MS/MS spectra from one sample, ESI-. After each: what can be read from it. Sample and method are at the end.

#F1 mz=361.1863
59.0137;100 (C2H3O2-)
87.0086;18 (C3H3O3-)
57.0346;17 (C3H5O-)
73.0292;16 (C3H5O2-)
309.1296;12
Interpretation: Composition C17H29O8-; not identified further. Estimated probability 0.99. RT = 955 s Energy setting: 30.

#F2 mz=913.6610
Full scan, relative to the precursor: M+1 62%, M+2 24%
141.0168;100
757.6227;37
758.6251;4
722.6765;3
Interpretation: Unassigned. RT = 955 s Energy setting: 30.

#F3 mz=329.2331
59.0137;100 (C2H3O2-)
87.0086;42 (C3H3O3-)
143.0712;39 (C7H11O3-)
160.9703;20
144.0121;19
Interpretation: Composition C18H33O5-; not identified further. Estimated probability 0.90. RT = 955 s Energy setting: 30.

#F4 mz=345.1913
59.0138;100 (C2H3O2-)
87.0087;24 (C3H3O3-)
113.0614;16 (C6H9O2-)
100.0181;14
135.1770;13
79.9294;13
Interpretation: Composition C17H29O7-; not identified further. Estimated probability 0.97. RT = 955 s Energy setting: 30.

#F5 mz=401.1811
59.0138;100 (C2H3O2-)
129.0561;25 (C6H9O3-)
274.9195;20
78.9172;17
Interpretation: Composition C19H29O9-; not identified further. Estimated probability 0.91. RT = 956 s Energy setting: 30.

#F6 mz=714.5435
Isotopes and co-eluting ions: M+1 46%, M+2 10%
267.2329;100 (C17H31O2-)
281.2486;65 (C18H33O2-)
714.5450;16 (precursor)
253.2163;7 (C16H29O2-)
464.3153;6 (C23H47NO6P-)
450.2970;6
268.2361;5
446.3045;4
Interpretation: C40H77NO7P-; most likely C40H78NO7P as [M-H]-. No structure assigned. Likely class: Glycerophospholipids. Estimated probability 0.99. RT = 956 s Energy setting: 30.

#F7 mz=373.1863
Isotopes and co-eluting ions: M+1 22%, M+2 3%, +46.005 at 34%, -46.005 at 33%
59.0137;100 (C2H3O2-)
87.0087;36 (C3H3O3-)
57.0346;23 (C3H5O-)
257.7606;19
97.0662;18 (C6H9O-)
100.8931;17
Interpretation: Composition C18H29O8-; not identified further. Estimated probability 0.98. RT = 956 s Energy setting: 30.

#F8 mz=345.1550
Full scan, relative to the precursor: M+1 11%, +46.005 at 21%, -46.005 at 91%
59.0138;100 (C2H3O2-)
345.1545;28 (precursor)
113.0610;21 (C6H9O2-)
87.0087;17 (C3H3O3-)
57.0346;15 (C3H5O-)
Interpretation: Composition C16H25O8-; not identified further. Estimated probability 0.97. RT = 956 s Energy setting: 30.

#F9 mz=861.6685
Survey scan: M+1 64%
787.6314;100 (C44H88N2O7P-)
168.0435;51 (C4H11NO4P-)
281.2494;17 (C18H33O2-)
788.6374;12
297.2811;9
757.6389;8
728.4208;8
698.3470;8
Interpretation: Lipid SM 40:1;O3 (C45H91N2O7P, [M+CH3COO]-); chains and positions are not fixed. Estimated probability 0.94. RT = 957 s Energy setting: 30.

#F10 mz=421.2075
57.0346;100 (C3H5O-)
59.0140;89 (C2H3O2-)
247.2834;72
65.0251;69 (CH5O3-)
Interpretation: Composition C19H33O10-; not identified further. Estimated probability 0.91. RT = 957 s Energy setting: 30.

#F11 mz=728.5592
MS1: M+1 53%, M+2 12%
267.2329;100 (C17H31O2-)
279.2329;44 (C18H31O2-)
728.5579;20 (precursor)
478.3304;9 (C24H49NO6P-)
281.2482;8 (C18H33O2-)
268.2374;6
466.3285;5
280.2383;4
Interpretation: C41H79NO7P-; most likely C41H80NO7P as [M-H]-. No structure assigned. Likely class: Glycerophospholipids. Estimated probability 0.99. RT = 958 s Energy setting: 30.

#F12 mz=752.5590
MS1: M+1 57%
305.2486;100 (C20H33O2-)
464.3156;12 (C23H47NO6P-)
752.5580;9 (precursor)
306.2512;8
446.3068;5
Interpretation: C43H79NO7P-; most likely C43H80NO7P as [M-H]-. No structure assigned. Likely class: Glycerophospholipids. Estimated probability 0.98. RT = 958 s Energy setting: 30.

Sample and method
Species: Caenorhabditis elegans
Acquired on: Thermo Orbitrap ID-X Tribrid
Time: day 1 adult
Material: whole worms (day 1 adults)
Genotype: osm-8(dr170) mutant
Method: negative mode lipidomics, C18
Medium: NGM plates with OP50, 51 mM NaCl
This injection: sample source: C.Elegans tissue
Project: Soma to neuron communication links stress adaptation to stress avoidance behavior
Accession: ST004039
